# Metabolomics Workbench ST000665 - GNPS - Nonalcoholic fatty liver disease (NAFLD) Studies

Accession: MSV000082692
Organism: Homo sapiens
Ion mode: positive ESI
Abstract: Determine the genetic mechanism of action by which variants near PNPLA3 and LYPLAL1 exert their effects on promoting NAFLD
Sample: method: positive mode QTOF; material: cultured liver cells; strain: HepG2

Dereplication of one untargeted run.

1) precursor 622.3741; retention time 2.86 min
141.0537[3]
184.0724[27] C5H15NO4P+
231.1385[2]
242.2882[2]
479.8297[4]
481.3547[100] C28H49O6+
604.3533[3]
604.3886[2]
622.3722[85] C30H57NO10P+ precursor
What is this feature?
The ion is C30H57NO10P+. Estimated probability 0.99.

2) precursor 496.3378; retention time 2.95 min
89.0596[4]
133.0864[4]
155.0123[3]
184.0736[8] C5H15NO4P+
218.0204[2]
283.1747[21]
324.3386[7]
335.2148[2]
335.2329[2]
355.3219[51] C22H43O3+
455.3092[5]
478.3276[21] C24H49NO6P+ loss of H2O
479.3990[10]
496.3409[100] C24H51NO7P+ precursor
What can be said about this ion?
The ion is C24H51NO7P+. Estimated probability 1.00.

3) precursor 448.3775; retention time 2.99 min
116.9711[4]
147.1160[4]
195.0355[7]
196.0367[5]
205.1914[6]
241.1973[5] C18H25+
253.0918[4]
347.2250[17]
367.3352[34] C27H43+ loss of CH7NO3
385.3453[77] C27H45O+ loss of CH5NO2
388.2279[4]
413.3446[100] C28H45O2+ loss of H2O + NH3
431.3499[6] C28H47O3+ loss of NH3
448.3800[47] C28H50NO3+ precursor
Which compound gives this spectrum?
Likely formula C28H46O3 ([M+NH4]+, ion C28H50NO3+). Estimated probability 0.94.

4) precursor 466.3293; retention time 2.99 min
88.0762[1]
155.0107[1]
294.3160[29] C20H40N+
312.3260[12] C20H42NO+
347.2269[4]
392.2917[3] C20H43NO4P+ loss of C3H6O2
406.2665[1]
423.2858[1]
448.3208[11] C23H47NO5P+ loss of H2O
466.3286[100] C23H49NO6P+ precursor
What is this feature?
Likely formula C23H48NO6P ([M+H]+, ion C23H49NO6P+). Likely class: Glycerophospholipids. Estimated probability 0.98.

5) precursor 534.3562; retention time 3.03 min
104.1049[6]
195.0344[13]
283.2843[7]
310.3337[7]
339.3331[16]
340.3399[33]
393.3397[14] C25H45O3+
393.3608[6]
397.0483[3]
439.1458[5]
474.2831[4]
516.3583[5]
517.2480[6]
534.3621[100] C27H53NO7P+ precursor
Identity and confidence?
lysophosphatidylethanolamine; LPE 22:2; C27H52NO7P; [M+H]+.

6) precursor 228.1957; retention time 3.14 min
55.0568[10]
67.0555[17] C5H7+
81.0707[19] C6H9+
83.0862[22] C6H11+
93.0710[11] C7H9+
95.0855[38] C7H11+
109.1002[25] C8H13+
133.1001[12]
137.0963[11]
159.0930[15]
175.1485[28] C13H19+ loss of 2 H2O + NH3
193.1593[22] C13H21O+ loss of H2O + NH3
211.1753[23]
228.1951[100] C13H26NO2+ precursor
Annotation?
The ion is C13H26NO2+. Estimated probability 1.00.

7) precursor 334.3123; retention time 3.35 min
67.0562[6]
81.0711[9] C6H9+
93.0695[4] C7H9+
95.0846[9] C7H11+
109.1007[8] C8H13+
123.1173[5] C9H15+
135.1167[4] C10H15+
149.1332[4] C11H17+
261.2179[3]
289.2928[8]
293.0052[7]
299.2664[3]
317.2859[58] C22H37O+ loss of NH3
334.3128[100] C22H40NO+ precursor
Annotation?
The ion is C22H40NO+. Estimated probability 0.99.

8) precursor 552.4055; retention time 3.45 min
104.1062[3] C5H14NO+
184.0720[15]
195.0375[1]
310.3044[1]
369.3296[1]
411.3457[18] C25H47O4+
411.3792[1]
431.2390[2]
432.2427[4]
477.0293[1]
492.1761[1]
492.2873[1]
534.3917[7] C28H57NO6P+ loss of H2O
552.4003[100] C28H59NO7P+ precursor
Which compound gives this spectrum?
The ion is C28H59NO7P+. Estimated probability 0.99.

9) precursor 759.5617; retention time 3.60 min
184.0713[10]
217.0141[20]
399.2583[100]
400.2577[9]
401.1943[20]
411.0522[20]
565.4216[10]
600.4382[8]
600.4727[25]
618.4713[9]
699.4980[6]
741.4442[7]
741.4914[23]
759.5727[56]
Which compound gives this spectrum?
Unknown.

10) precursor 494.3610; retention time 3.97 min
155.0096[1]
322.3485[30] C22H44N+
340.3593[14] C22H46NO+
420.3272[3] C22H47NO4P+ loss of C3H6O2
451.3275[1]
476.3508[12] C25H51NO5P+ loss of H2O
494.3624[100] C25H53NO6P+ precursor
Annotation?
[M+H]+ of LPE O-20:1, C25H52NO6P. Estimated probability 0.91.

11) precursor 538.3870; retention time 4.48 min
147.0708[5]
201.0435[6]
207.0317[23]
223.0616[30]
223.0815[5]
281.0509[27]
299.0565[5]
366.3694[7]
397.3661[71] C25H49O3+
477.3382[7] C25H50O6P+ loss of C2H7NO
520.3768[28] C27H55NO6P+ loss of H2O
521.1147[14]
536.6548[8]
538.3869[100] C27H57NO7P+ precursor
What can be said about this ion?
[M+H]+ of LPE 22:0, C27H56NO7P (rule-based lipid annotation).

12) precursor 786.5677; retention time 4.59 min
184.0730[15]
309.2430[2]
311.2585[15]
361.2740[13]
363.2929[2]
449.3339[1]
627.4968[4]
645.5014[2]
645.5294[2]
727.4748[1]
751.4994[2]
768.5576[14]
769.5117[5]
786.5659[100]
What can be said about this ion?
Unassigned.
